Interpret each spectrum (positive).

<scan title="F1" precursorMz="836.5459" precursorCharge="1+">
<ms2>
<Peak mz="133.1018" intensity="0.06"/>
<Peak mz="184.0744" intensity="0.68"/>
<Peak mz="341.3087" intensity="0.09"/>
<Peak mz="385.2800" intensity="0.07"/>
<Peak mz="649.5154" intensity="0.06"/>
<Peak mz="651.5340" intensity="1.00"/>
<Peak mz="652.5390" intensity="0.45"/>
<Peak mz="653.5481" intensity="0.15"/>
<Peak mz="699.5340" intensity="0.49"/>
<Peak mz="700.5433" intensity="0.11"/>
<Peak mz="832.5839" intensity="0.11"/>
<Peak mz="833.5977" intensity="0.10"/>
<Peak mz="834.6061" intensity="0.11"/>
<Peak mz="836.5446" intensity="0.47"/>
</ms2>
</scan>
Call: Ion C46H79NO10P+, likely [M+H]+ of C46H78NO10P; structure open. Confidence 0.93. Eluted at 10.9 min.
Annotated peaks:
  133.1018: C10H13+
  649.5154: C36H74O7P+
  651.5340: C43H71O4+
  653.5481: C43H73O4+
  700.5433: C43H75NO4P+
  836.5446: C46H79NO10P+ (precursor)

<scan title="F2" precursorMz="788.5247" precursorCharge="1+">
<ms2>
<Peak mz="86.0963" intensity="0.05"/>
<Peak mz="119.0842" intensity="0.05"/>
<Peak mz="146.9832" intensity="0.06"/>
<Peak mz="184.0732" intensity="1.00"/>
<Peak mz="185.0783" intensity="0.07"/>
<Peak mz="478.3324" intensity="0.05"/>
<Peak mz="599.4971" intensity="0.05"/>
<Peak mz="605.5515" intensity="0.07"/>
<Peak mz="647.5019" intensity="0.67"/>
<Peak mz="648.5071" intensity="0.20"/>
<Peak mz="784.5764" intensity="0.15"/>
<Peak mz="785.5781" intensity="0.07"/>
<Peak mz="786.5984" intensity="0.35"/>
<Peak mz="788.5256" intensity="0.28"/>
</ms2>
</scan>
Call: Ion formula C45H75NO8P+; adduct and structure open. Likely class: Glycerophospholipids. Confidence 0.92. Eluted at 10.4 min.
Annotated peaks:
  86.0963: C5H12N+
  146.9832: C4H4O4P+
  184.0732: C5H15NO4P+
  478.3324: C31H44NO3+
  647.5019: C43H67O4+
  788.5256: C45H75NO8P+ (precursor)

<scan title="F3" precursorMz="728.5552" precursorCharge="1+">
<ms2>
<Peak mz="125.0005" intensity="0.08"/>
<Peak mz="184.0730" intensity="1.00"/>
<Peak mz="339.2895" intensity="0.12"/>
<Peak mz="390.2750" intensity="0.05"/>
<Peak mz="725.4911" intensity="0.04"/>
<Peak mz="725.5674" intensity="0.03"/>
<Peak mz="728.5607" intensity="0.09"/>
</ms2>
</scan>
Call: Ion formula C41H79NO7P+; adduct and structure open. Likely class: Glycerophospholipids. Confidence 0.98. Eluted at 10.5 min.
Annotated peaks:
  125.0005: C2H6O4P+
  184.0730: C5H15NO4P+
  339.2895: C21H39O3+
  390.2750: C20H41NO4P+
  728.5607: C41H79NO7P+ (precursor)

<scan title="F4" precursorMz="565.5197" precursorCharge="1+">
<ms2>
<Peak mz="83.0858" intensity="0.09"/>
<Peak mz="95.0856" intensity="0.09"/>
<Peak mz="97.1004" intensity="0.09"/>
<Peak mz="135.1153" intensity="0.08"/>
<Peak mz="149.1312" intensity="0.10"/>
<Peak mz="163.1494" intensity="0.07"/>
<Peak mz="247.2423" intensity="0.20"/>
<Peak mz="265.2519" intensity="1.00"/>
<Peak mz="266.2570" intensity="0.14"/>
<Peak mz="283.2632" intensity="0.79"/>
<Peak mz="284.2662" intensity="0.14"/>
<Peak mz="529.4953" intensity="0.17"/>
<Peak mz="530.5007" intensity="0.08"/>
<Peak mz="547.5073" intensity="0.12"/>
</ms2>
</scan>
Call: Ion formula C36H69O4+; adduct and structure open. Confidence 1.00. Eluted at 8.0 min.
Annotated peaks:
  83.0858: C6H11+
  95.0856: C7H11+
  97.1004: C7H13+
  247.2423: C18H31+
  265.2519: C18H33O+
  283.2632: C18H35O2+
  529.4953: C36H65O2+ (2 H2O lost)
  547.5073: C36H67O3+ (H2O lost)

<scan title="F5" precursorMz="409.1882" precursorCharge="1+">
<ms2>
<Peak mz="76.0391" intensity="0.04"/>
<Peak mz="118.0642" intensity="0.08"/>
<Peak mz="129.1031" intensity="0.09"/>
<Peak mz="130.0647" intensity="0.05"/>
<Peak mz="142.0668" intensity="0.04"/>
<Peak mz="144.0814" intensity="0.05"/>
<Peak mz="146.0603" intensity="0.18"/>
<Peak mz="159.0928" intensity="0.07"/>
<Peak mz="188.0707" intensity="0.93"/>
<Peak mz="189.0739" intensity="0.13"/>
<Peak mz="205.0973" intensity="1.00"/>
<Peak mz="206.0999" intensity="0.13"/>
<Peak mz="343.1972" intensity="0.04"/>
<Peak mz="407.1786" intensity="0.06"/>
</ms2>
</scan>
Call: Ion formula C22H25N4O4+; adduct and structure open. Likely class: Indoles and derivatives. Confidence 0.99. Eluted at 1.8 min.
Annotated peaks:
  76.0391: C2H6NO2+
  118.0642: C8H8N+
  129.1031: C6H13N2O+
  130.0647: C9H8N+
  144.0814: C10H10N+
  146.0603: C9H8NO+
  188.0707: C11H10NO2+
  205.0973: C11H13N2O2+

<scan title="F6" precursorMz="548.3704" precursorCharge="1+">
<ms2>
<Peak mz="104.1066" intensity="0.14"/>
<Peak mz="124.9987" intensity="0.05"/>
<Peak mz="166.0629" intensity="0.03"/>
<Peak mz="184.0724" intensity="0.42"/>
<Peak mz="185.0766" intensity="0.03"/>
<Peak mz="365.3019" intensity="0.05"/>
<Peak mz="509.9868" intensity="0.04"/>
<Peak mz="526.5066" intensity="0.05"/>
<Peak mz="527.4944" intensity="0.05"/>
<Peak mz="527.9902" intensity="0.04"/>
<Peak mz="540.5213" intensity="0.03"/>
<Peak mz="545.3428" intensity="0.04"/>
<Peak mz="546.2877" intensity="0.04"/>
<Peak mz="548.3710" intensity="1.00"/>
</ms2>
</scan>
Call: lysophosphatidylcholine; LPC 20:2; C28H54NO7P; [M+H]+. Eluted at 4.9 min.
Annotated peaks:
  104.1066: C5H14NO+
  124.9987: C2H6O4P+
  166.0629: C5H13NO3P+
  184.0724: C5H15NO4P+
  548.3710: C28H55NO7P+ (precursor)

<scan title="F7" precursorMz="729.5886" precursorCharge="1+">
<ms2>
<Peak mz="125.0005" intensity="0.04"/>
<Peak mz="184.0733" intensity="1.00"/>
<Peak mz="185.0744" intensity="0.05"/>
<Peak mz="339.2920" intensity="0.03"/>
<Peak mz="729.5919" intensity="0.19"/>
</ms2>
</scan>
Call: Level 3: SM 36:2;O2 | C41H81N2O6P | [M+H]+. Eluted at 11.3 min.
Annotated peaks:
  125.0005: C2H6O4P+
  184.0733: C5H15NO4P+
  729.5919: C41H82N2O6P+ (precursor)

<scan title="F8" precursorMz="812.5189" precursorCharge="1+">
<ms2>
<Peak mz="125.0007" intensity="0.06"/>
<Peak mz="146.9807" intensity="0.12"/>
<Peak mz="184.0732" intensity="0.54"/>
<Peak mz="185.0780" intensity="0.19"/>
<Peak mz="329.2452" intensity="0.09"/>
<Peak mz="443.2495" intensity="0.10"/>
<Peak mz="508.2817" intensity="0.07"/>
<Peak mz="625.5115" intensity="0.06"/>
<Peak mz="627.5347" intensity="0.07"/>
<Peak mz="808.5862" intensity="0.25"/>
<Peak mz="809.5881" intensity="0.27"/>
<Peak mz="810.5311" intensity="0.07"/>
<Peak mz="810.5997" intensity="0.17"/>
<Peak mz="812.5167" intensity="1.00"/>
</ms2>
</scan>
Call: Ion formula C45H76NNaO8P+; adduct and structure open. This ion alone may not settle the call. Confidence 0.94. Eluted at 13.1 min.
Annotated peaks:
  146.9807: C2H5NaO4P+
  329.2452: C20H34NaO2+
  508.2817: C27H43NO6P+
  627.5347: C41H71O4+
  812.5167: C45H76NNaO8P+ (precursor)

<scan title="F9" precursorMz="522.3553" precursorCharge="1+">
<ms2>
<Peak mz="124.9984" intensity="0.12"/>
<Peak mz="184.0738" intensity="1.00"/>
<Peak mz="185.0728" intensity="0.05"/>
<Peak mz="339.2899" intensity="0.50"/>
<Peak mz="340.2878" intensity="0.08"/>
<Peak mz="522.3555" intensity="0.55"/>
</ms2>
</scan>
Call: Ion formula C26H53NO7P+; adduct and structure open. Likely class: Glycerophospholipids. Confidence 1.00. Eluted at 4.5 min.
Annotated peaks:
  184.0738: C5H15NO4P+
  339.2899: C21H39O3+
  522.3555: C26H53NO7P+ (precursor)

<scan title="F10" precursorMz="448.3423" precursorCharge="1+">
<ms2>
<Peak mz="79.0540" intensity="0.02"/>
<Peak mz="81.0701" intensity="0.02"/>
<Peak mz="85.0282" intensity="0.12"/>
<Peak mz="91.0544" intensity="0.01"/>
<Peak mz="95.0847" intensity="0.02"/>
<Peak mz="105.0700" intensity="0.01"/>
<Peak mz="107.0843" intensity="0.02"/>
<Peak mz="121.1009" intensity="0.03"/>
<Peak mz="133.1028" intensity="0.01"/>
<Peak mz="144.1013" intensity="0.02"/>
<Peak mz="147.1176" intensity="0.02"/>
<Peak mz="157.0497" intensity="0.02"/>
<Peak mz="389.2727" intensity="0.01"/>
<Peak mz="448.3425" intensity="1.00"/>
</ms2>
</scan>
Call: C27H45NO4, [M+H]+: CAR 20:4 or an isomer (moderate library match). Eluted at 4.5 min.
Annotated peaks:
  79.0540: C6H7+
  81.0701: C6H9+
  85.0282: C4H5O2+
  91.0544: C7H7+
  95.0847: C7H11+
  105.0700: C8H9+
  121.1009: C9H13+
  144.1013: C7H14NO2+
  147.1176: C11H15+
  157.0497: C7H9O4+
  448.3425: C27H46NO4+ (precursor)

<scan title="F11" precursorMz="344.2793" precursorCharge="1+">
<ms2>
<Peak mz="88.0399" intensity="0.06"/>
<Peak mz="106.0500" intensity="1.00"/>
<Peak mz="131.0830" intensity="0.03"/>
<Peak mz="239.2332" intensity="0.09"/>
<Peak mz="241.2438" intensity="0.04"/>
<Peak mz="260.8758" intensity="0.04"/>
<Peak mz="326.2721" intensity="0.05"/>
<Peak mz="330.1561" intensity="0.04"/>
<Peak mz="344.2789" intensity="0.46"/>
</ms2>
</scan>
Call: Ion formula C19H38NO4+; adduct and structure open. Likely class: Carboxylic acids and derivatives. Confidence 1.00. Eluted at 5.5 min.
Annotated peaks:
  88.0399: C3H6NO2+
  106.0500: C3H8NO3+
  344.2789: C19H38NO4+ (precursor)

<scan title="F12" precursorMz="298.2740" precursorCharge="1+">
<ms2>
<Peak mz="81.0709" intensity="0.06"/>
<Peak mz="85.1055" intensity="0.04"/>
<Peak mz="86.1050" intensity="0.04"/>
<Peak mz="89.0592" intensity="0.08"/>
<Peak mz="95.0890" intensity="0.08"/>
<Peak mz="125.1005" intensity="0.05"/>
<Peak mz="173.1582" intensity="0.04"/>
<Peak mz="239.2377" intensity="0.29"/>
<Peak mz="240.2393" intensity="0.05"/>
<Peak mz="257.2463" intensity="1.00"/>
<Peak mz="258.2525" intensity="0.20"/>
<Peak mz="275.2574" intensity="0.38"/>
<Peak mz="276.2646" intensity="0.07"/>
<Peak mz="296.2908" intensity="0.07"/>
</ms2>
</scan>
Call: Ion formula C18H36NO2+; adduct and structure open. This ion alone may not settle the call. Confidence 0.95. Eluted at 7.8 min.
Annotated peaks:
  257.2463: C16H33O2+ (C2H3N lost)

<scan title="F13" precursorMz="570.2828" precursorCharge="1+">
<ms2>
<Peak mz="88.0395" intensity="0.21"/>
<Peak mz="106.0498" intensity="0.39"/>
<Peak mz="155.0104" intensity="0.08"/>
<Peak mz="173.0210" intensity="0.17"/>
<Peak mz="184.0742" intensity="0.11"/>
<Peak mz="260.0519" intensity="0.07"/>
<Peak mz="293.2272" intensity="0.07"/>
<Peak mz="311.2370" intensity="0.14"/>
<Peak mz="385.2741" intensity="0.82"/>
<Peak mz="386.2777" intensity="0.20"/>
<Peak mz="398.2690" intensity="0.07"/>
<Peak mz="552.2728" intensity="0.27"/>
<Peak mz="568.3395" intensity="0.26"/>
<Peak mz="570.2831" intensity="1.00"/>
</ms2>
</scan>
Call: Lipid LPS 22:6 (C28H44NO9P, [M+H]+); chains and positions are not fixed. Confidence 0.90. Eluted at 4.2 min.
Annotated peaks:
  88.0395: C3H6NO2+
  106.0498: C3H8NO3+
  155.0104: C3H8O5P+
  173.0210: C3H10O6P+
  260.0519: C6H15NO8P+
  311.2370: C22H31O+
  385.2741: C25H37O3+
  398.2690: C25H36NO3+
  552.2728: C28H43NO8P+ (H2O lost)
  570.2831: C28H45NO9P+ (precursor)

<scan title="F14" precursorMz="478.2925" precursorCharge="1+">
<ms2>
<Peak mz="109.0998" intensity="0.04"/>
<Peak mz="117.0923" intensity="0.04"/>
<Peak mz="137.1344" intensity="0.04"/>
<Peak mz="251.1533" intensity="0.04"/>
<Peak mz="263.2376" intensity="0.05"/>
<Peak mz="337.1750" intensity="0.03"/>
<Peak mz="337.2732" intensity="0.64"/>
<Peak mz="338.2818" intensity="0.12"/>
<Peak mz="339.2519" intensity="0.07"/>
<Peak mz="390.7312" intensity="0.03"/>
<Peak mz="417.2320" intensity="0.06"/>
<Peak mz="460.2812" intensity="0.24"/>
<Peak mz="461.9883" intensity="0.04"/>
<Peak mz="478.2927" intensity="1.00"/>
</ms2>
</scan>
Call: LPE 18:2, C23H44NO7P, [M+H]+; lysophosphatidylethanolamine by its class-specific fragments. Eluted at 4.1 min.
Annotated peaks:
  337.2732: C21H37O3+
  338.2818: C17H41NO3P+
  339.2519: C20H35O4+
  460.2812: C23H43NO6P+ (H2O lost)
  478.2927: C23H45NO7P+ (precursor)

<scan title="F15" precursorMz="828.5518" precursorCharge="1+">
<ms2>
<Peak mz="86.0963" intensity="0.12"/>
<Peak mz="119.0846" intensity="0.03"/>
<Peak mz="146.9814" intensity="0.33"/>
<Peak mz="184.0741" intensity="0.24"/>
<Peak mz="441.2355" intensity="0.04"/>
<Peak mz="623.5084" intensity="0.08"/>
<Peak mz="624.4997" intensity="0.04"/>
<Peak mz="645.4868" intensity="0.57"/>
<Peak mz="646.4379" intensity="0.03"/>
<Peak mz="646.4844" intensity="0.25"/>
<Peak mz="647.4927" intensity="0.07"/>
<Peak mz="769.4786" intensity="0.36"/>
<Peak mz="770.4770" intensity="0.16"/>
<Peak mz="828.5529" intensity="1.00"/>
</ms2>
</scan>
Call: Ion formula C46H80NNaO8P+; adduct and structure open. Likely class: Glycerophospholipids. Confidence 0.98. Eluted at 11.3 min.
Annotated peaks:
  86.0963: C5H12N+
  119.0846: C9H11+
  146.9814: C2H5NaO4P+
  769.4786: C43H71NaO8P+ (C3H9N lost)
  828.5529: C46H80NNaO8P+ (precursor)

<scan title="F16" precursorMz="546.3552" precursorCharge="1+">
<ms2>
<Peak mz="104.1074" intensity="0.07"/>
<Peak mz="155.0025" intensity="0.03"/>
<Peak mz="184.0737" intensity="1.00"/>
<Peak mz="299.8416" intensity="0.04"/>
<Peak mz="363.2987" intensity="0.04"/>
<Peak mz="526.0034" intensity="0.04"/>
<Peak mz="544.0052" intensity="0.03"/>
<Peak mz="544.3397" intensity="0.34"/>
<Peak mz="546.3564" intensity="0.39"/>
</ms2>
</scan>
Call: lysophosphatidylcholine; LPC 20:3; C28H52NO7P; [M+H]+. Eluted at 4.3 min.
Annotated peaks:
  104.1074: C5H14NO+
  184.0737: C5H15NO4P+
  546.3564: C28H53NO7P+ (precursor)

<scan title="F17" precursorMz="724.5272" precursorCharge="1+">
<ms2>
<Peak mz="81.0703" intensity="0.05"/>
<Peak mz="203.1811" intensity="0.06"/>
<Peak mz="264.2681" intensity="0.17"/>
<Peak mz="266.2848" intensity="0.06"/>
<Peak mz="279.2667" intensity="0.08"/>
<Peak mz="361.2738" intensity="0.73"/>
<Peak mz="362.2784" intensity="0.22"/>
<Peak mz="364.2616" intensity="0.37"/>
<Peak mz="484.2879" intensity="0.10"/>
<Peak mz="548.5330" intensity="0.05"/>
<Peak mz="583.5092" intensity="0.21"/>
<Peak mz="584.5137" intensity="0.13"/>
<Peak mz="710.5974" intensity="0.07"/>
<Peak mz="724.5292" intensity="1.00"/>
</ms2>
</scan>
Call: Ion C41H75NO7P+, likely [M+H]+ of C41H74NO7P; structure open. Confidence 0.94. Eluted at 11.8 min.
Annotated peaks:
  81.0703: C6H9+
  264.2681: C18H34N+
  266.2848: C18H36N+
  361.2738: C23H37O3+
  364.2616: C18H39NO4P+
  583.5092: C39H67O3+
  584.5137: C35H71NO3P+
  724.5292: C41H75NO7P+ (precursor)

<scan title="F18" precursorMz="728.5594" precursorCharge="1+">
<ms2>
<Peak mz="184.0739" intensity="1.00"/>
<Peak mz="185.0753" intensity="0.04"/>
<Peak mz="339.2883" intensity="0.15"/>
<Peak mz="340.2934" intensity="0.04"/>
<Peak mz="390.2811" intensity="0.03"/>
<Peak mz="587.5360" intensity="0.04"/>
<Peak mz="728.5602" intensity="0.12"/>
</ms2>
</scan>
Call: Ion formula C41H79NO7P+; adduct and structure open. Likely class: Glycerophospholipids. Confidence 0.98. Eluted at 9.6 min.
Annotated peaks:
  184.0739: C5H15NO4P+
  339.2883: C21H39O3+
  728.5602: C41H79NO7P+ (precursor)

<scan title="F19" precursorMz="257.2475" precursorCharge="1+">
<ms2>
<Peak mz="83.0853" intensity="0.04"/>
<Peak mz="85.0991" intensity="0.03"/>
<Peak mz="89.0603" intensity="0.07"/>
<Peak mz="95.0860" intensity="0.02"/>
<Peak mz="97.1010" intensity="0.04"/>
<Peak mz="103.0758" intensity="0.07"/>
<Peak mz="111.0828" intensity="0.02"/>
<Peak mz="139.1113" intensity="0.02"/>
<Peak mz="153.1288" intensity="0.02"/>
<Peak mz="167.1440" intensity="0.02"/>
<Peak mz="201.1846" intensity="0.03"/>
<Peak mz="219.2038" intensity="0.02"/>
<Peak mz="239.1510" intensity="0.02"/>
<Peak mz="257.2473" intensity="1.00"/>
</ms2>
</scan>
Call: Ion formula C16H33O2+; adduct and structure open. Likely class: Fatty Acyls. Possibly formed in the source. Confidence 1.00. Eluted at 7.7 min.
Annotated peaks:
  83.0853: C6H11+
  95.0860: C7H11+
  97.1010: C7H13+
  103.0758: C5H11O2+
  139.1113: C9H15O+
  201.1846: C12H25O2+ (C4H8 lost)
  257.2473: C16H33O2+ (precursor)

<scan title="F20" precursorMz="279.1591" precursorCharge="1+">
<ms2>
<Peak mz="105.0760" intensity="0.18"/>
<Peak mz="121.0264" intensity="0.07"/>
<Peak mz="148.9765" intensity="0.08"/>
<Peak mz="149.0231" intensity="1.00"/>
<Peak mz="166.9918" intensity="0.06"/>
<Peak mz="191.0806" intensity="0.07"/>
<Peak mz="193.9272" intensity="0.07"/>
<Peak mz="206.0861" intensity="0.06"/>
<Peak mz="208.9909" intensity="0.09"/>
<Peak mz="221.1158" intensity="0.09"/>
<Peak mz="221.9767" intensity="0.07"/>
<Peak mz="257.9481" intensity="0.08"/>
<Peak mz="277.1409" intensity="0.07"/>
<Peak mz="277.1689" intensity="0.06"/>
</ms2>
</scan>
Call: Ion formula C16H23O4+; adduct and structure open. Likely class: Benzene and substituted derivatives. Confidence 1.00. Eluted at 5.1 min.
Chance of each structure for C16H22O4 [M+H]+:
  Octyl hydrogen phthalate, CCCCCCCCOC(=O)c1ccccc1C(=O)O, p=0.12
  Diisobutyl phthalate, CC(C)COC(=O)c1ccccc1C(=O)OCC(C)C, p=0.09
  Dibutyl phthalate, CCCCOC(=O)c1ccccc1C(=O)OCCCC, p=0.05
  Butyl isobutyl phthalate, CCCCOC(=O)c1ccccc1C(=O)OCC(C)C, p=0.04
  something else, p=0.70
Annotated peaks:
  149.0231: C8H5O3+

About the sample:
Organism or sample type: Mus musculus
Instrument: Bruker impact HD (Q-TOF)
Preparation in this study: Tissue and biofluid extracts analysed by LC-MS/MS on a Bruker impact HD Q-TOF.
Time: embryonic day 17.5
Study: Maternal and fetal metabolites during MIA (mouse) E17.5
